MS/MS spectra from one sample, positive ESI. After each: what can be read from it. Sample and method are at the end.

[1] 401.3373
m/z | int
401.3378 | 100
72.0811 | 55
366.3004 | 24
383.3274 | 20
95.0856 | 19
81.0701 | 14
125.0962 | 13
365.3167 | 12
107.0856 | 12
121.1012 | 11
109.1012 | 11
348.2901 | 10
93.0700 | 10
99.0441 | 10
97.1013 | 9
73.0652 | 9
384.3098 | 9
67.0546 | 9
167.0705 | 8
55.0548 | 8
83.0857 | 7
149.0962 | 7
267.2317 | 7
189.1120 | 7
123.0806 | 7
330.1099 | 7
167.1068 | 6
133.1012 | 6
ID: Likely formula C22H44N2O4 ([M+H]+, ion C22H45N2O4+). Estimated probability 0.91. Retention 218 s.
Assigned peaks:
- 55.0548 = C4H7+
- 67.0546 = C5H7+
- 72.0811 = C4H10N+
- 73.0652 = C4H9O+
- 81.0701 = C6H9+
- 83.0857 = C6H11+
- 93.0700 = C7H9+
- 95.0856 = C7H11+
- 97.1013 = C7H13+
- 99.0441 = C5H7O2+
- 107.0856 = C8H11+
- 109.1012 = C8H13+
- 149.0962 = C10H13O+
- 167.0705 = C9H11O3+
- 167.1068 = C10H15O2+
- 189.1120 = C9H17O4+
- 267.2317 = C17H31O2+ loss of C5H14N2O2
- 348.2901 = C22H38NO2+ loss of 2 H2O + NH3
- 365.3167 = C22H41N2O2+ loss of 2 H2O
- 366.3004 = C22H40NO3+ loss of H2O + NH3
- 383.3274 = C22H43N2O3+ loss of H2O
- 384.3098 = C22H42NO4+ loss of NH3
- 401.3378 = precursor

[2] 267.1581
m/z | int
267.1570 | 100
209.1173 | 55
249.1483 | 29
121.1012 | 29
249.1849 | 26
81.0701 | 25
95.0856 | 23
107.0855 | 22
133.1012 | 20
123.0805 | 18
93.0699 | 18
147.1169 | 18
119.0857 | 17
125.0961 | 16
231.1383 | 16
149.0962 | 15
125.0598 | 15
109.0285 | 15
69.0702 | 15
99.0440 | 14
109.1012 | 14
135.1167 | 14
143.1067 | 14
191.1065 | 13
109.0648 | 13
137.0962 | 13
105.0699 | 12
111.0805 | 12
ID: No annotation. Retention 230 s.

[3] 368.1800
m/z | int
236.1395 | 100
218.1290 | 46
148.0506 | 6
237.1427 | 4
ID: Likely formula C17H25N3O6 ([M+H]+, ion C17H26N3O6+). Estimated probability 0.93. Retention 158 s.
Assigned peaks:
- 148.0506 = C7H6N3O+
- 218.1290 = C12H16N3O+ loss of C5H10O5
- 236.1395 = C12H18N3O2+ loss of C5H8O4
Ranked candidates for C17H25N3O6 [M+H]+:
- CCCCCC(O)c1cnc2ccn(C3OC(CO)C(O)C3O)c(=O)n12 (in silico), p=0.15
- not listed, p=0.85

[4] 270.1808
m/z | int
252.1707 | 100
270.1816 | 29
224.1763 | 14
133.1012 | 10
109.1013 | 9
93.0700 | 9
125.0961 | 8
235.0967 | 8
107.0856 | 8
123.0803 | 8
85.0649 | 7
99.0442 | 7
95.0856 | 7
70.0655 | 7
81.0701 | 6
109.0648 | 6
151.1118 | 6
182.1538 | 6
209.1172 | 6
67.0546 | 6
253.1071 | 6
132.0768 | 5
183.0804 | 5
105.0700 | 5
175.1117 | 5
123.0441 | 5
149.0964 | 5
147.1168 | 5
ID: Likely formula C13H23N3O3 ([M+H]+, ion C13H24N3O3+). Estimated probability 0.78. Retention 154 s.
Assigned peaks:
- 67.0546 = C5H7+
- 70.0655 = C4H8N+
- 81.0701 = C6H9+ loss of C7H15N3O3
- 85.0649 = C5H9O+ loss of C8H15N3O2
- 93.0700 = C7H9+ loss of C6H15N3O3
- 95.0856 = C7H11+ loss of C6H13N3O3
- 99.0442 = C5H7O2+ loss of C8H17N3O
- 105.0700 = C8H9+ loss of C5H15N3O3
- 107.0856 = C8H11+ loss of C5H13N3O3
- 109.0648 = C7H9O+ loss of C6H15N3O2
- 109.1013 = C8H13+ loss of C5H11N3O3
- 123.0441 = C7H7O2+ loss of C6H17N3O
- 132.0768 = C4H10N3O2+ loss of C9H14O
- 147.1168 = C11H15+ loss of C2H9N3O3
- 149.0964 = C10H13O+ loss of C3H11N3O2
- 151.1118 = C10H15O+ loss of C3H9N3O2
- 175.1117 = C12H15O+ loss of CH9N3O2
- 182.1538 = C11H20NO+ loss of C2H4N2O2
- 209.1172 = C12H17O3+ loss of CH7N3
- 224.1763 = C12H22N3O+ loss of CH2O2
- 252.1707 = C13H22N3O2+ loss of H2O
- 270.1816 = precursor

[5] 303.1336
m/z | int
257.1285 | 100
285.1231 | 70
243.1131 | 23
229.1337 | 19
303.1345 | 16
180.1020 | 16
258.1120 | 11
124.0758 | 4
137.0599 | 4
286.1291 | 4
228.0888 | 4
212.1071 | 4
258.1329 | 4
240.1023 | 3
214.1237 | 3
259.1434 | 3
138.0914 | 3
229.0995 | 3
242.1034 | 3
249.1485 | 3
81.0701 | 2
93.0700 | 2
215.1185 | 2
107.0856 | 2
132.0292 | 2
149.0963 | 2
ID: The ion is C16H19N2O4+. Estimated probability 1.00. Retention 181 s.
Assigned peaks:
- 124.0758 = C7H10NO+ loss of C9H9NO3
- 137.0599 = C8H9O2+ loss of C8H10N2O2
- 180.1020 = C10H14NO2+ loss of C6H5NO2
- 229.1337 = C14H17N2O+ loss of C2H2O3
- 243.1131 = C14H15N2O2+ loss of C2H4O2
- 257.1285 = C15H17N2O2+ loss of CH2O2
- 258.1120 = C15H16NO3+ loss of CH3NO
- 285.1231 = C16H17N2O3+ loss of H2O
- 303.1345 = precursor

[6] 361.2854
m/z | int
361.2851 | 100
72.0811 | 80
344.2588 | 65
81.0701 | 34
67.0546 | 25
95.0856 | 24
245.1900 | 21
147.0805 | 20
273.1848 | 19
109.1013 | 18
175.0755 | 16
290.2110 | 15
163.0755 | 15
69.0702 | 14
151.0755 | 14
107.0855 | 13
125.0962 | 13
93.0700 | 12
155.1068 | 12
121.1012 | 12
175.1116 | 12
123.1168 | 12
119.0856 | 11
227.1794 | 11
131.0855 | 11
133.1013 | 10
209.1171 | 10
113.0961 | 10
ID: Tentative composition C22H37N2O2+. Estimated probability 0.52. Retention 239 s.
Assigned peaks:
- 67.0546 = C5H7+
- 69.0702 = C5H9+
- 72.0811 = C4H10N+
- 81.0701 = C6H9+
- 93.0700 = C7H9+
- 95.0856 = C7H11+
- 107.0855 = C8H11+
- 109.1013 = C8H13+
- 113.0961 = C7H13O+
- 119.0856 = C9H11+
- 123.1168 = C9H15+
- 131.0855 = C10H11+
- 147.0805 = C10H11O+
- 151.0755 = C9H11O2+
- 155.1068 = C9H15O2+
- 163.0755 = C10H11O2+ loss of C12H26N2
- 175.0755 = C11H11O2+ loss of C11H26N2
- 175.1116 = C12H15O+ loss of C10H22N2O
- 227.1794 = C17H23+ loss of C5H14N2O2
- 245.1900 = C17H25O+ loss of C5H12N2O
- 273.1848 = C18H25O2+ loss of C4H12N2
- 290.2110 = C18H28NO2+ loss of C4H9N
- 344.2588 = C22H34NO2+ loss of NH3
- 361.2851 = precursor

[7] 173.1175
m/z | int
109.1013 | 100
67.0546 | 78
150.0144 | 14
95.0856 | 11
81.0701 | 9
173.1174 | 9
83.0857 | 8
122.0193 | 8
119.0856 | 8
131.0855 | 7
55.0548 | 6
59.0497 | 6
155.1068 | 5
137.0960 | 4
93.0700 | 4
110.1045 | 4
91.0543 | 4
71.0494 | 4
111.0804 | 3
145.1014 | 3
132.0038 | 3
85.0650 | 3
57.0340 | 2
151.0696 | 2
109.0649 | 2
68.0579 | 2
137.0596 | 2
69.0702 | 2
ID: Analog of FA 9:2; mass difference +18.0106, +H2O. That gives C9H17O3+. Likely change: water added: a hydrated form, or a less dehydrated ion of the same compound. The formula is firmer than the structure. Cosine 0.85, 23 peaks. Retention 228 s.
Assigned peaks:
- 55.0548 = C4H7+ loss of C5H10O3
- 57.0340 = C3H5O+ loss of C6H12O2
- 59.0497 = C3H7O+ loss of C6H10O2
- 67.0546 = C5H7+ loss of C4H10O3
- 69.0702 = C5H9+ loss of C4H8O3
- 71.0494 = C4H7O+ loss of C5H10O2
- 81.0701 = C6H9+ loss of C3H8O3
- 83.0857 = C6H11+ loss of C3H6O3
- 85.0650 = C5H9O+ loss of C4H8O2
- 91.0543 = C7H7+ loss of C2H10O3
- 93.0700 = C7H9+ loss of C2H8O3
- 95.0856 = C7H11+ loss of C2H6O3
- 109.0649 = C7H9O+ loss of C2H8O2
- 109.1013 = C8H13+ loss of CH2O2 + H2O
- 111.0804 = C7H11O+ loss of C2H6O2
- 119.0856 = C9H11+ loss of 3 H2O
- 137.0960 = C9H13O+ loss of 2 H2O
- 155.1068 = C9H15O2+ loss of H2O
- 173.1174 = precursor

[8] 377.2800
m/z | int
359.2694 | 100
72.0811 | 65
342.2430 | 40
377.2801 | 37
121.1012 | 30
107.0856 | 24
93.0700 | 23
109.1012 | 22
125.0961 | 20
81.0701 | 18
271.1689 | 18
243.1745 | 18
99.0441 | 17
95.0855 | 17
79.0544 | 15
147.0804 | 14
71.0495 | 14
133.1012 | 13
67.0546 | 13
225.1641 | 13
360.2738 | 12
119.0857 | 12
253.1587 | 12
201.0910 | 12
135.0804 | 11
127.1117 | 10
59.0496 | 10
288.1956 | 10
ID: Likely formula C22H36N2O3 ([M+H]+, ion C22H37N2O3+). Estimated probability 0.92. Retention 223 s.
Assigned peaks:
- 59.0496 = C3H7O+
- 67.0546 = C5H7+
- 71.0495 = C4H7O+
- 72.0811 = C4H10N+
- 79.0544 = C6H7+
- 81.0701 = C6H9+
- 93.0700 = C7H9+
- 95.0855 = C7H11+
- 99.0441 = C5H7O2+
- 107.0856 = C8H11+
- 109.1012 = C8H13+
- 119.0857 = C9H11+
- 127.1117 = C8H15O+
- 135.0804 = C9H11O+
- 147.0804 = C10H11O+
- 201.0910 = C13H13O2+ loss of C9H24N2O
- 243.1745 = C17H23O+ loss of C5H14N2O2
- 288.1956 = C18H26NO2+ loss of C4H11NO
- 342.2430 = C22H32NO2+ loss of H2O + NH3
- 359.2694 = C22H35N2O2+ loss of H2O
- 377.2801 = precursor

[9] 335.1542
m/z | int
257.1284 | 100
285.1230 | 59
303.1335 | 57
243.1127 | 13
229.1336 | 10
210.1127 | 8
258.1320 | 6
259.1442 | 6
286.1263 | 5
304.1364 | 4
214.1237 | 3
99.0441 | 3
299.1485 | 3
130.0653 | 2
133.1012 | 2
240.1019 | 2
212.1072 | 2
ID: Unassigned. Retention 181 s.

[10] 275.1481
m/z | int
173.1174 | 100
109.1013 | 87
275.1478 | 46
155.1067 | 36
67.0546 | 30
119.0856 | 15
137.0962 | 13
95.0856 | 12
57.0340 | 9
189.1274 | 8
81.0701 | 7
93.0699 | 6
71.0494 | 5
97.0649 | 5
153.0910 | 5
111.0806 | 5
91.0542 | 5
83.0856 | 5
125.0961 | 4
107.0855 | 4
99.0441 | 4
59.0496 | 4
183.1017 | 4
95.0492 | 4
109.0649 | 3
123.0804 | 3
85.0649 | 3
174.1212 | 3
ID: Tentative composition C13H23O6+. Estimated probability 0.88. Retention 144 s.
Assigned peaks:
- 57.0340 = C3H5O+
- 67.0546 = C5H7+
- 71.0494 = C4H7O+
- 81.0701 = C6H9+ loss of C7H14O6
- 83.0856 = C6H11+ loss of C7H12O6
- 91.0542 = C7H7+ loss of C6H16O6
- 93.0699 = C7H9+ loss of C6H14O6
- 95.0856 = C7H11+ loss of C6H12O6
- 97.0649 = C6H9O+ loss of C7H14O5
- 99.0441 = C5H7O2+ loss of C8H16O4
- 107.0855 = C8H11+ loss of C5H12O6
- 109.1013 = C8H13+ loss of C5H10O6
- 111.0806 = C7H11O+ loss of C6H12O5
- 119.0856 = C9H11+ loss of C4H12O6
- 137.0962 = C9H13O+ loss of C4H10O5
- 153.0910 = C9H13O2+ loss of C4H10O4
- 155.1067 = C9H15O2+ loss of C4H8O4
- 173.1174 = C9H17O3+ loss of C4H6O3
- 275.1478 = precursor

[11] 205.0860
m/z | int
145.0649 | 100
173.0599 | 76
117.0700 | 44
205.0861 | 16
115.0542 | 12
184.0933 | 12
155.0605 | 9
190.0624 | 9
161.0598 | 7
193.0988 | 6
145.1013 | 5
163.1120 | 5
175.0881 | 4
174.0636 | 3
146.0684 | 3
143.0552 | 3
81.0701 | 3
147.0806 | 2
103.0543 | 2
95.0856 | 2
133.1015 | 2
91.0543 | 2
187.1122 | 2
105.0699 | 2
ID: The ion is C12H13O3+. Estimated probability 1.00. Retention 195 s.
Assigned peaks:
- 115.0542 = C9H7+ loss of C3H6O3
- 117.0700 = C9H9+ loss of C3H4O3
- 145.0649 = C10H9O+ loss of C2H4O2
- 161.0598 = C10H9O2+ loss of C2H4O
- 173.0599 = C11H9O2+ loss of CH4O
- 205.0861 = precursor

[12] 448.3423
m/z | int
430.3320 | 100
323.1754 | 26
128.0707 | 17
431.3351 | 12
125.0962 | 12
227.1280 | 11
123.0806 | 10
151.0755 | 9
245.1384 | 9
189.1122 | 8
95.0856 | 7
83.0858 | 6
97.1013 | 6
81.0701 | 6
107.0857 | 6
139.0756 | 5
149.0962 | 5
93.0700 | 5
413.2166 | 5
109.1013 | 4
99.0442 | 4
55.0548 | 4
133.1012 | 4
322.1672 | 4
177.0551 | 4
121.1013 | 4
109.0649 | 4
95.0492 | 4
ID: The ion is C27H46NO4+. Estimated probability 0.96. Retention 206 s.
Assigned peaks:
- 55.0548 = C4H7+
- 81.0701 = C6H9+
- 83.0858 = C6H11+
- 93.0700 = C7H9+
- 95.0856 = C7H11+
- 97.1013 = C7H13+
- 99.0442 = C5H7O2+
- 107.0857 = C8H11+
- 109.1013 = C8H13+
- 128.0707 = C6H10NO2+
- 139.0756 = C8H11O2+
- 149.0962 = C10H13O+
- 151.0755 = C9H11O2+
- 189.1122 = C9H17O4+
- 227.1280 = C12H19O4+
- 430.3320 = C27H44NO3+ loss of H2O

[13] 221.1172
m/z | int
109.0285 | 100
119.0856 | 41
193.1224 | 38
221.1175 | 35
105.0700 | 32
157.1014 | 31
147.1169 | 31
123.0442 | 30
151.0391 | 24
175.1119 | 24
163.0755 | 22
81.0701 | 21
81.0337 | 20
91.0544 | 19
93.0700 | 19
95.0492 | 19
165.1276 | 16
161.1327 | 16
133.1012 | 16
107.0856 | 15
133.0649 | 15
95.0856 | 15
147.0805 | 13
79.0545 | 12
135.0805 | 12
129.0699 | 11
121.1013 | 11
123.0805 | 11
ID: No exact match. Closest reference: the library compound, C=C(C(=O)O)C1CCC2(C)CCCC(=C)C2C1O ([M+H]+ 251.1642), shifted by -30.0470 (-C2H6). Formula C13H16O3, [M+H]+. The link is tentative. Retention 235 s.
Assigned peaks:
- 79.0545 = C6H7+ loss of C7H10O3
- 81.0337 = C5H5O+ loss of C8H12O2
- 81.0701 = C6H9+ loss of C7H8O3
- 91.0544 = C7H7+ loss of C6H10O3
- 93.0700 = C7H9+ loss of C6H8O3
- 95.0492 = C6H7O+ loss of C7H10O2
- 95.0856 = C7H11+ loss of C6H6O3
- 105.0700 = C8H9+ loss of C5H8O3
- 107.0856 = C8H11+ loss of C5H6O3
- 109.0285 = C6H5O2+ loss of C7H12O
- 119.0856 = C9H11+ loss of C4H6O3
- 123.0442 = C7H7O2+ loss of C6H10O
- 129.0699 = C10H9+ loss of C3H8O3
- 133.0649 = C9H9O+ loss of C4H8O2
- 135.0805 = C9H11O+ loss of C4H6O2
- 147.1169 = C11H15+ loss of C2H2O3
- 157.1014 = C12H13+ loss of CH2O2 + H2O
- 163.0755 = C10H11O2+ loss of C3H6O
- 221.1175 = precursor

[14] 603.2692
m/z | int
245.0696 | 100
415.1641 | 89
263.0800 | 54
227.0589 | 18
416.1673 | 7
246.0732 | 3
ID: Unknown. Retention 166 s.

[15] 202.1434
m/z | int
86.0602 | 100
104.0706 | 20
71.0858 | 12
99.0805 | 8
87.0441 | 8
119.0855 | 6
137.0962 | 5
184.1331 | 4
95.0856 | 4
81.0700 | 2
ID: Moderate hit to GABA-C6:0, CCCCCC(=O)NCCCC(=O)O; C10H19NO3 as [M+H]+. The formula is firmer than the structure. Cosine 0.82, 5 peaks. Retention 156 s.
Assigned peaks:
- 86.0602 = C4H8NO+ loss of C6H12O2
- 87.0441 = C4H7O2+ loss of C6H13NO
- 99.0805 = C6H11O+ loss of C4H9NO2
- 104.0706 = C4H10NO2+ loss of C6H10O

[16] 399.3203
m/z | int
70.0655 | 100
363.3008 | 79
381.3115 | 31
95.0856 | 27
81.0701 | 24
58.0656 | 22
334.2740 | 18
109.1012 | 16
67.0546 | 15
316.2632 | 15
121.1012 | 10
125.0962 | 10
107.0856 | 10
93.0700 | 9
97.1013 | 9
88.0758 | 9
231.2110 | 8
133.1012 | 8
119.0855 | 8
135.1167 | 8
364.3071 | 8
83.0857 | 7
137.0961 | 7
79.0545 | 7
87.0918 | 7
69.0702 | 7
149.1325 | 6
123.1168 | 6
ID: Likely formula C22H42N2O4 ([M+H]+, ion C22H43N2O4+). Estimated probability 0.92. Retention 236 s.
Assigned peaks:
- 58.0656 = C3H8N+
- 67.0546 = C5H7+
- 69.0702 = C5H9+
- 70.0655 = C4H8N+
- 79.0545 = C6H7+
- 81.0701 = C6H9+
- 83.0857 = C6H11+
- 87.0918 = C4H11N2+
- 88.0758 = C4H10NO+
- 93.0700 = C7H9+
- 95.0856 = C7H11+
- 97.1013 = C7H13+
- 107.0856 = C8H11+
- 109.1012 = C8H13+
- 119.0855 = C9H11+
- 123.1168 = C9H15+
- 137.0961 = C9H13O+
- 149.1325 = C11H17+
- 316.2632 = C21H34NO+ loss of CH9NO3
- 334.2740 = C21H36NO2+ loss of CH7NO2
- 363.3008 = C22H39N2O2+ loss of 2 H2O
- 381.3115 = C22H41N2O3+ loss of H2O

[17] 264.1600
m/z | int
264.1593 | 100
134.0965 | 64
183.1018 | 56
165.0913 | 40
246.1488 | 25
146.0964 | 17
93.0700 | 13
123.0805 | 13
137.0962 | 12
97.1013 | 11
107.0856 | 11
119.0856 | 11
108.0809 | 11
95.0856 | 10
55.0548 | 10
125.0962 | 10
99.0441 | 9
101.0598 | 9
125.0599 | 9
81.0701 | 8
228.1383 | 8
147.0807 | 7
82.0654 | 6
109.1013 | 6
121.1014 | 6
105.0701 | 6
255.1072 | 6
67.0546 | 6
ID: The ion is C15H22NO3+. Estimated probability 0.99. Retention 245 s.
Assigned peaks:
- 55.0548 = C4H7+
- 67.0546 = C5H7+ loss of C10H15NO3
- 81.0701 = C6H9+ loss of C9H13NO3
- 82.0654 = C5H8N+ loss of C10H14O3
- 93.0700 = C7H9+ loss of C8H13NO3
- 95.0856 = C7H11+ loss of C8H11NO3
- 97.1013 = C7H13+ loss of C8H9NO3
- 99.0441 = C5H7O2+ loss of C10H15NO
- 101.0598 = C5H9O2+ loss of C10H13NO
- 105.0701 = C8H9+ loss of C7H13NO3
- 107.0856 = C8H11+ loss of C7H11NO3
- 108.0809 = C7H10N+ loss of C8H12O3
- 109.1013 = C8H13+ loss of C7H9NO3
- 119.0856 = C9H11+ loss of C6H11NO3
- 125.0599 = C7H9O2+ loss of C8H13NO
- 134.0965 = C9H12N+ loss of C6H10O3
- 137.0962 = C9H13O+ loss of C6H9NO2
- 146.0964 = C10H12N+ loss of C5H10O3
- 147.0807 = C10H11O+ loss of C5H11NO2
- 165.0913 = C10H13O2+ loss of C5H9NO
- 183.1018 = C10H15O3+ loss of C5H7N
- 228.1383 = C15H18NO+ loss of 2 H2O
- 246.1488 = C15H20NO2+ loss of H2O
- 264.1593 = precursor

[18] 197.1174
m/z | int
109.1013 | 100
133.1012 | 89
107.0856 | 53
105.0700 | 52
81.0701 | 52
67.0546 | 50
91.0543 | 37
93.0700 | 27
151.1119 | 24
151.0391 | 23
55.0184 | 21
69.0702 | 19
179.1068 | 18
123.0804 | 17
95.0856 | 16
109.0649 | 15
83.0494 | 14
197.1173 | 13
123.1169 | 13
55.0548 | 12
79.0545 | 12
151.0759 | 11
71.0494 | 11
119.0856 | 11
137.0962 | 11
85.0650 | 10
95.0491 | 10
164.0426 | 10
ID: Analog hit: 3-hydroxy-4-decenoic acid | CCCCCC=CC(O)CC(=O)O | [M+H-H2O]+ | delta +27.9949 | +CO. Ion formula C11H17O3+. Treat the relationship as a lead only. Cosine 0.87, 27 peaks. Retention 208 s.
Assigned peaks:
- 55.0548 = C4H7+ loss of C7H10O3
- 67.0546 = C5H7+ loss of C6H10O3
- 69.0702 = C5H9+ loss of C6H8O3
- 71.0494 = C4H7O+ loss of C7H10O2
- 79.0545 = C6H7+ loss of C5H10O3
- 81.0701 = C6H9+ loss of C5H8O3
- 83.0494 = C5H7O+ loss of C6H10O2
- 85.0650 = C5H9O+ loss of C6H8O2
- 91.0543 = C7H7+ loss of C4H10O3
- 93.0700 = C7H9+ loss of C4H8O3
- 95.0491 = C6H7O+ loss of C5H10O2
- 95.0856 = C7H11+ loss of C4H6O3
- 105.0700 = C8H9+ loss of C3H8O3
- 107.0856 = C8H11+ loss of C3H6O3
- 109.0649 = C7H9O+ loss of C4H8O2
- 109.1013 = C8H13+ loss of C3H4O3
- 123.1169 = C9H15+ loss of C2H2O3
- 137.0962 = C9H13O+ loss of C2H4O2
- 151.0759 = C9H11O2+ loss of C2H6O
- 151.1119 = C10H15O+ loss of CH2O2
- 179.1068 = C11H15O2+ loss of H2O
- 197.1173 = precursor

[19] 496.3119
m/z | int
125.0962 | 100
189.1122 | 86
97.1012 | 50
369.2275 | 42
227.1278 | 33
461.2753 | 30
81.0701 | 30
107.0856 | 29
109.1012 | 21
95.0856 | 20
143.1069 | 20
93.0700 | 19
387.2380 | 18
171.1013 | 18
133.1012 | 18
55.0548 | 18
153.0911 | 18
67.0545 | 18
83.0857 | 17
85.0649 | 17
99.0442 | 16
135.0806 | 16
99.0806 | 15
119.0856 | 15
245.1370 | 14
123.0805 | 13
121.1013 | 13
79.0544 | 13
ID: Likely formula C23H42O10 ([M+NH4]+, ion C23H46NO10+). Estimated probability 0.91. Retention 232 s.
Assigned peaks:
- 55.0548 = C4H7+
- 67.0545 = C5H7+
- 79.0544 = C6H7+
- 81.0701 = C6H9+
- 83.0857 = C6H11+
- 85.0649 = C5H9O+
- 93.0700 = C7H9+
- 95.0856 = C7H11+
- 97.1012 = C7H13+
- 99.0442 = C5H7O2+
- 99.0806 = C6H11O+
- 107.0856 = C8H11+
- 109.1012 = C8H13+
- 119.0856 = C9H11+
- 135.0806 = C9H11O+
- 143.1069 = C8H15O2+
- 153.0911 = C9H13O2+
- 171.1013 = C9H15O3+
- 189.1122 = C9H17O4+
- 227.1278 = C12H19O4+
- 369.2275 = C20H33O6+ loss of C3H13NO4
- 387.2380 = C20H35O7+ loss of C3H11NO3
- 461.2753 = C23H41O9+ loss of H2O + NH3

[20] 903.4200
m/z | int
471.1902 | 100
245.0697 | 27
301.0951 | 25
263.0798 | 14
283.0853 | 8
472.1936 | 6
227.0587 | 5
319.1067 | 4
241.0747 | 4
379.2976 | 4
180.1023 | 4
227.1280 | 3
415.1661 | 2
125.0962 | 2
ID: Unassigned. Retention 241 s.

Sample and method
Organism: Homo sapiens
MS platform: Q Exactive
Study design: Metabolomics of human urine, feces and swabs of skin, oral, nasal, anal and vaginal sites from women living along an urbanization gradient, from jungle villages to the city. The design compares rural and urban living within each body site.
Sample metadata: method: C18 positive ESI, Q Exactive; material: feces; clinical group: healthy; extract: ethanol-water (9:1)
Study: Amerindians UrbanizationGradient
Keywords: feces, urine, skin, urban
